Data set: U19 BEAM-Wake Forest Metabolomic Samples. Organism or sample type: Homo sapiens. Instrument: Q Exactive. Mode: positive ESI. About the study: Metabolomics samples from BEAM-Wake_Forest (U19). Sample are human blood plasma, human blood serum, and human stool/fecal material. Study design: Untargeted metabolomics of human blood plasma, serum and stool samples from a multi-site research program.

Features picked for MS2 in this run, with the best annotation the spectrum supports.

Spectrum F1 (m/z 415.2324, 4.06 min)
125.0964 999 C8H13O+
97.1013 719 C7H13+
227.1278 644 C12H19O4+
189.1126 540 C9H17O4+
415.2320 346 precursor
171.1017 319 C9H15O3+
99.0441 262 C5H7O2+
55.0547 245 C4H7+
83.0856 241 C6H11+
107.0856 234 C8H11+
81.0701 160 C6H9+
67.0547 130 C5H7+
153.0913 120 C9H13O2+
93.0701 119 C7H9+
135.0811 106 C9H11O+
69.0339 104 C4H5O+
121.1016 100 C9H13+
230.1216 100
109.1015 96 C8H13+
193.1231 94 C12H17O2+
228.1313 89
143.1073 88 C8H15O2+
Annotation: Ion formula C21H35O8+; adduct and structure open. (p = 0.94)

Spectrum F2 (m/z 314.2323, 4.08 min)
158.1176 999 C8H16NO2+
314.2328 778 precursor
95.0856 463 C7H11+
149.0599 445 C9H9O2+
81.0701 373 C6H9+
121.1014 303 C9H13+
142.1231 287 C8H16NO+
93.0699 265 C7H9+
109.1015 259 C8H13+
140.1073 251 C8H14NO+
67.0546 234 C5H7+
107.0857 206 C8H11+
97.1013 198 C7H13+
125.0966 187 C8H13O+
123.1171 183 C9H15+
69.0702 182 C5H9+
277.2163 179
83.0857 174 C6H11+
295.2271 170
55.0547 159 C4H7+
155.1069 154 C9H15O2+
141.1278 139 C9H17O+
Annotation: Ion formula C17H32NO4+; adduct and structure open. (p = 0.98)

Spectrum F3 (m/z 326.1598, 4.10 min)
149.0600 999 C9H9O2+
293.1746 574
291.1951 422
143.0706 336 C7H11O3+
95.0856 334 C7H11+
109.1013 330 C8H13+
123.0806 307 C8H11O+
89.0597 307 C4H9O2+
125.0964 289 C8H13O+
59.0496 286 C3H7O+
99.0442 283 C5H7O2+
155.1068 282 C9H15O2+
107.0856 266 C8H11+
137.0965 240 C9H13O+
81.0701 239 C6H9+
93.0700 237 C7H9+
133.1016 229 C10H13+
133.0863 221 C6H13O3+
109.0650 211 C7H9O+
273.1847 207
69.0702 204 C5H9+
311.1859 199
Annotation: C16H24NO6+; most likely C16H20O6 as [M+NH4]+. No structure assigned. (p = 0.94).
Candidates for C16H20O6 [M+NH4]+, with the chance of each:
- 14% CC(=O)CCC(=O)OCCOCCOC(=O)c1ccccc1 (in silico)
- 86% something else
